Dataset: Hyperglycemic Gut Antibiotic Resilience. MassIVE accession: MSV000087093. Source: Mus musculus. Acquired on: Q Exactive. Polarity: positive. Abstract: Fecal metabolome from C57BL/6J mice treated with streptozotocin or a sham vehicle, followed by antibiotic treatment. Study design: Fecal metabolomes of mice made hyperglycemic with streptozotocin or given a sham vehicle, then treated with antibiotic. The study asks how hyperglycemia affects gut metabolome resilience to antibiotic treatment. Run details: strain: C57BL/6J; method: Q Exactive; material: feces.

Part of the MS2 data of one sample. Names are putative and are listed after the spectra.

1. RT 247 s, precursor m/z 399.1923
strong (30-100%): 237.1597 [C13H21N2O2+] / 163.0390 [C9H7O3+] / 107.0493 [C7H7O+] / 220.1334 [C13H18NO2+] / 72.0809 [C4H10N+] | medium (5-30%): 135.0444 [C8H7O2+] / 145.0285 [C9H5O2+] / 399.1930 [C22H27N2O5+ (precursor)] / 115.0867 [C5H11N2O+] / 84.0809 [C5H10N+] / 149.0599 [C9H9O2+] / 70.0652 [C4H8N+] / 263.1385 [C14H19N2O3+] / 117.0336 [C8H5O+] / 234.1126 [C13H16NO3+] | weak (0-5%): 251.1382 [C13H19N2O3+] / 89.0386 [C7H5+] / 98.0603 [C5H8NO+] / 173.0806 / 86.0964 / 214.8032 / 123.1421 / 55.0546 / 89.1073 / 95.0493 / 116.0704 / 242.1796 / 129.0541
2. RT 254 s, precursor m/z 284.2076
strong (30-100%): 59.0494 [C3H7O+] / 103.0755 [C5H11O2+] | medium (5-30%): 147.1017 [C7H15O3+] / 267.1798 / 89.0597 [C4H9O2+] | weak (0-5%): 133.0858 / 73.0286 / 140.0348 / 134.0973 / 69.0696 / 146.1007 / 212.0942 / 84.0810
3. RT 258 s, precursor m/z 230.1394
strong (30-100%): 99.0805 [C6H11O+] / 109.1014 [C8H13+] / 81.0700 [C6H9+] | medium (5-30%): 230.1383 [C11H20NO4+ (precursor)] / 212.1289 [C11H18NO3+ (loss of H2O)] / 86.0965 [C5H12N+] / 67.0543 [C5H7+] / 76.0394 [C2H6NO2+] / 70.0652 [C4H8N+] | weak (0-5%): 137.0957 [C9H13O+ (loss of C2H7NO3)] / 173.1176 [C9H17O3+ (loss of C2H3NO)] / 99.0439 [C5H7O2+] / 156.0655 [C7H10NO3+ (loss of C4H10O)] / 98.0601 / 69.0700 / 157.0646 / 132.9095 / 78.9202 / 145.0743 / 71.0492
4. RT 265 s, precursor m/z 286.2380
strong (30-100%): 286.2372 [C16H32NO3+ (precursor)] / 121.0648 [C8H9O+] / 268.2271 [C16H30NO2+ (loss of H2O)] | medium (5-30%): 138.0915 [C8H12NO+] / 107.0492 [C7H7O+] / 70.0652 [C4H8N+] / 272.0782 / 250.2171 [C16H28NO+ (loss of 2 H2O)] / 81.0700 [C6H9+] / 109.1010 [C8H13+] / 67.0543 [C5H7+] / 93.0701 [C7H9+] / 129.0545 [C6H9O3+] / 95.0854 [C7H11+] / 107.0854 [C8H11+] / 82.9545 / 85.9157 / 55.0546 [C4H7+] | weak (0-5%): 61.9369 / 61.0109 / 54.0695 / 57.0704 [C4H9+]
5. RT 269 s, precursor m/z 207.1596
strong (30-100%): 73.0648 [C4H9O+] / 59.0494 [C3H7O+] / 58.0654 | medium (5-30%): 57.0338 [C3H5O+] / 131.1069 [C7H15O2+ (loss of C3H8O2)] | weak (0-5%): 91.0548 [C7H7+] / 93.0702 [C7H9+] / 119.0852 [C9H11+ (loss of CH12O4)] / 60.0371
6. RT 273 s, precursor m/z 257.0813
strong (30-100%): 107.0492 [C7H7O+] / 131.0493 [C9H7O+] / 257.0805 [C15H13O4+ (precursor)] | medium (5-30%): 163.0390 [C9H7O3+ (loss of C6H6O)] / 93.0336 [C6H5O+] / 239.0707 [C15H11O3+ (loss of H2O)] | weak (0-5%): 211.0751 [C14H11O2+ (loss of CH2O2)] / 159.0806 [C11H11O+ (loss of C4H2O3)] / 121.0286 [C7H5O2+] / 187.0759 / 65.0388 / 67.0545 / 95.0491 / 183.0808 / 171.0811 / 91.0541 / 79.0542 / 81.0700 / 119.0857 / 69.0702 / 151.0390 / 93.0699 / 229.0865 / 244.1364 / 131.0847 / 165.0695 / 104.8594 / 105.0325
7. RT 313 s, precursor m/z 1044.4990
strong (30-100%): 70.0652 [C4H8N+] / 84.0808 [C5H10N+] / 86.0965 [C5H12N+] / 72.0809 [C4H10N+] / 120.0808 [C8H10N+] / 84.0445 [C4H6NO+] / 136.0757 [C8H10NO+] / 129.1022 | medium (5-30%): 110.0715 / 56.0498 [C3H6N+] / 159.0918 / 74.0602 [C3H8NO+] / 91.0543 [C7H7+] / 112.0868 / 55.0545 [C4H7+] / 101.0709 / 130.0651 [C9H8N+] / 102.0552 [C4H8NO2+] / 60.0445 [C2H6NO+] / 104.0530 / 1031.8741 / 69.0701 [C5H9+] / 87.0555 / 85.0841 / 169.0968 / 782.1547 | weak (0-5%): 113.0706 / 251.1044 [C15H16NaO2+]
8. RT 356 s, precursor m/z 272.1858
strong (30-100%): 195.1382 [C12H19O2+ (loss of C2H7NO2)] / 255.1591 [C14H23O4+ (loss of NH3)] | medium (5-30%): 109.1014 [C8H13+] / 254.2484 / 57.0701 [C4H9+] / 149.1326 [C11H17+] / 139.0757 [C8H11O2+] / 151.1482 [C11H19+] / 137.0962 [C9H13O+] / 111.0805 [C7H11O+] / 95.0855 [C7H11+] / 100.0758 / 191.1428 [C13H19O+ (loss of CH7NO3)] / 167.1431 [C11H19O+] | weak (0-5%): 125.0964 [C8H13O+] / 123.1165 [C9H15+] / 81.0700 [C6H9+] / 105.0339 / 83.0857
9. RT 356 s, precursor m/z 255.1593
strong (30-100%): 195.1381 [C12H19O2+ (loss of C2H4O2)] | medium (5-30%): 109.1013 [C8H13+] / 57.0702 [C4H9+] / 105.0336 [C7H5O+] / 209.0959 / 255.1587 [C14H23O4+ (precursor)] / 149.1327 [C11H17+] / 139.0756 [C8H11O2+] / 151.1483 [C11H19+] / 95.0856 [C7H11+] / 167.1433 [C11H19O+ (loss of C3H4O3)] / 111.0803 [C7H11O+] / 137.0963 [C9H13O+] / 107.0857 [C8H11+] / 135.0806 [C9H11O+] / 125.0963 [C8H13O+] | weak (0-5%): 153.0911 [C9H13O2+] / 81.0698 / 123.1171 / 191.1436 / 119.0853 / 151.1120 / 83.0854 / 55.0544 / 193.1586 / 59.0494 / 121.1010 / 93.0700
10. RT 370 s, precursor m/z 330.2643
strong (30-100%): 330.2640 [C18H36NO4+ (precursor)] / 73.0285 [C3H5O2+] | medium (5-30%): 284.2588 [C17H34NO2+ (loss of CH2O2)] / 212.2371 [C14H30N+] / 57.0701 [C4H9+] / 258.2428 [C15H32NO2+ (loss of C3H4O2)] / 251.8917 | weak (0-5%): 140.0619 / 112.0232
11. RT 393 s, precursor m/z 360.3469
strong (30-100%): 360.3470 [C21H46NO3+ (precursor)] / 298.3107 [C19H40NO+ (loss of C2H6O2)] | medium (5-30%): 88.0756 [C4H10NO+] / 70.0652 [C4H8N+] / 102.0915 [C5H12NO+] | weak (0-5%): 57.0701 [C4H9+] / 95.9748 / 350.2919 / 226.2049 / 239.7598 / 263.2339 / 105.9137 / 60.9058
12. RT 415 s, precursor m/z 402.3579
strong (30-100%): 283.2633 [C18H35O2+] / 402.3569 [C23H48NO4+ (precursor)] | medium (5-30%): 57.0702 [C4H9+] / 71.0856 [C5H11+] / 85.1013 [C6H13+] / 69.0701 [C5H9+] / 225.2116 / 385.3974 / 384.9157 / 151.8217 | weak (0-5%): 63.0597
13. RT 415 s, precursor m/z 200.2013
strong (30-100%): 200.2009 [C12H26NO+ (precursor)] | medium (5-30%): 130.1592 [C8H20N+ (loss of C4H6O)] / 144.1389 [C8H18NO+ (loss of C4H8)] / 88.0758 [C4H10NO+] / 74.0964 [C4H12N+] / 146.9617
14. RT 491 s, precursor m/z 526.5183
strong (30-100%): 526.5175 [C33H68NO3+ (precursor)] / 283.2622 [C18H35O2+] / 270.2783 [C17H36NO+] | medium (5-30%): 57.0700 [C4H9+] / 88.0754 / 102.0910 / 70.0650 / 71.0853 [C5H11+] / 85.1010 [C6H13+] | weak (0-5%): 288.2897 [C17H38NO2+] / 95.0851 [C7H11+] / 83.0854 [C6H11+] / 69.0697 [C5H9+] / 369.1836 / 421.6922 / 159.1813 / 285.8089 / 191.7995 / 55.0543 / 283.2395
15. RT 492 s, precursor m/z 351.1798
strong (30-100%): 147.0805 [C10H11O+] | medium (5-30%): 91.0542 [C7H7+] / 127.0758 [C7H11O2+] / 97.0648 [C6H9O+] | weak (0-5%): 141.0905 [C8H13O2+] / 55.0181 [C3H3O+] / 172.1207 / 203.2271 / 77.0447 / 55.0352 / 71.9097 / 154.9055
16. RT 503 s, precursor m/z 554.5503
strong (30-100%): 554.5500 [C35H72NO3+ (precursor)] / 57.0701 [C4H9+] | medium (5-30%): 270.2792 [C17H36NO+] / 311.2935 [C20H39O2+] / 298.3102 [C19H40NO+] / 88.0757 / 70.0651 / 283.2617 / 102.0911 / 71.0855 [C5H11+] / 538.3945 / 69.0448 / 459.1096 / 317.1335 | weak (0-5%): 256.8834 / 51.8969
17. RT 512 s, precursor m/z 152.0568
strong (30-100%): 152.0568 [C5H6N5O+ (precursor)] | medium (5-30%): 110.0348 [C4H4N3O+ (loss of CH2N2)] / 135.0301 [C5H3N4O+ (loss of NH3)] | weak (0-5%): 88.0041 / 142.0998 / 134.0603 / 59.0731 / 55.9372 / 96.9943 / 77.9897
18. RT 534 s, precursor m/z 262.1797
strong (30-100%): 262.1796 [C16H24NO2+ (precursor)] / 58.0652 [C3H8N+] | medium (5-30%): 57.0700 [C4H9+] / 189.0908 [C12H13O2+ (loss of C4H11N)] | weak (0-5%): 58.0006 / 150.0928 / 58.9493
19. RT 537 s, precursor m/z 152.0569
strong (30-100%): 152.0567 [C5H6N5O+ (precursor)] | medium (5-30%): 135.0305 [C5H3N4O+ (loss of NH3)] / 110.0349 [C4H4N3O+ (loss of CH2N2)] | weak (0-5%): 128.0456 / 134.0598 / 142.1079 / 59.8999
20. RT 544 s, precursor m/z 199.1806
strong (30-100%): 74.0964 [C4H12N+] / 100.0757 [C5H10NO+ (loss of C6H13N)] | medium (5-30%): 199.1808 [C11H23N2O+ (precursor)] / 83.0857 [C6H11+] / 55.0543 [C4H7+] / 72.0445 [C3H6NO+] / 83.9802 / 75.0855 / 98.9670 / 147.0395 / 101.8972 / 133.9498 / 89.9540
21. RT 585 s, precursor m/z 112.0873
strong (30-100%): 112.0872 [C5H10N3+ (precursor)] / 71.0606 [C3H7N2+ (loss of C2H3N)] | medium (5-30%): 69.0448 [C3H5N2+ (loss of C2H5N)] / 70.0654 [C4H8N+ (loss of CH2N2)] / 95.0606 [C5H7N2+ (loss of NH3)] / 95.0241 / 58.0654 [C3H8N+ (loss of C2H2N2)] / 85.0761 [C4H9N2+ (loss of HCN)] / 54.0339 [C3H4N+ (loss of C2H6N2)] / 103.1143

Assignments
1 (399.1923): C22H27N2O5+; most likely C22H26N2O5 as [M+H]+. No structure assigned.
Structure candidates for C22H26N2O5 [M+H]+, most likely first: O=C(C=Cc1ccc(O)c(O)c1)NCCCCNC(=O)CCc1ccc(O)cc1 (in silico) (0.22); something else (0.78)
2 (284.2076): C12H26O6, [M+NH4]+: 2,5,8,11,14,17-Hexaoxaoctadecane or an isomer (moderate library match). C(COCCOCCOCCOCCOC)OC
3 (230.1394): Composition C11H20NO4+; not identified further. Estimated probability 1.00.
4 (286.2380): Formula C16H31NO3 ([M+H]+), rings plus double bonds: 2. No structure assigned.
5 (207.1596): C10H23O4+; most likely C10H22O4 as [M+H]+. No structure assigned.
Structure candidates for C10H22O4 [M+H]+, most likely first: COCC(C)OCC(C)OCC(C)O (0.44); 2-[2-(2-methoxypropoxy)propoxy]propan-1-ol, COC(C)COC(C)COC(C)CO (0.04); something else (0.52)
6 (257.0813): C15H13O4+; most likely C15H12O4 as [M+H]+. No structure assigned. Estimated probability 0.84.
Structure candidates for C15H12O4 [M+H]+, most likely first: 2-(4-hydroxyphenyl)-2H-chromene-5,7-diol, Oc1ccc(C2C=Cc3c(O)cc(O)cc3O2)cc1 (in silico) (0.06); 3-(4-hydroxyphenyl)-4H-chromene-5,7-diol, Oc1ccc(C2=COc3cc(O)cc(O)c3C2)cc1 (0.04); something else (0.90)
7 (1044.4990): Composition C48H79NNaO22+; not identified further. Another ion of the same compound would help confirm this.
8 (272.1858): Composition C14H26NO4+; not identified further. Estimated probability 1.00.
9 (255.1593): Composition C14H23O4+; not identified further.
10 (330.2643): Composition C18H36NO4+; not identified further. Estimated probability 0.99.
11 (360.3469): C21H46NO3+; most likely C21H45NO3 as [M+H]+. No structure assigned. Estimated probability 0.95.
Structure candidates for C21H45NO3 [M+H]+, most likely first: CCCCCCCCCCCCCCCN(CCO)CCOCCO (in silico) (0.22); something else (0.78)
12 (402.3579): Composition C23H48NO4+; not identified further.
Structure candidates for C23H48NO4 [M]+, most likely first: 2-hexadecanoyloxyethyl-bis(2-hydroxyethyl)-methylazanium, CCCCCCCCCCCCCCCC(=O)OCC[N+](C)(CCO)CCO (0.37); something else (0.63)
13 (200.2013): C12H26NO+; most likely C12H25NO as [M+H]+. No structure assigned. Estimated probability 1.00.
Structure candidates for C12H25NO [M+H]+, most likely first: N,N-dibutylbutanamide, CCCCN(CCCC)C(=O)CCC (0.19); something else (0.81)
14 (526.5183): Composition C33H68NO3+; not identified further.
15 (351.1798): Composition C19H27O6+; not identified further.
16 (554.5503): Composition C35H72NO3+; not identified further. Estimated probability 0.98.
17 (152.0568): Composition C5H6N5O+; not identified further.
18 (262.1797): Composition C16H24NO2+; not identified further. Estimated probability 1.00.
19 (152.0569): Composition C5H6N5O+; not identified further. Class: Imidazopyrimidines. Estimated probability 1.00.
20 (199.1806): C11H23N2O+; most likely C11H22N2O as [M+H]+. No structure assigned.
Structure candidates for C11H22N2O [M+H]+, most likely first: 3-cyclohexyl-1,1-diethylurea, CCN(CC)C(=O)NC1CCCCC1 (0.20); something else (0.80)
21 (112.0873): Composition C5H10N3+; not identified further. Possibly formed in the source. Estimated probability 1.00.
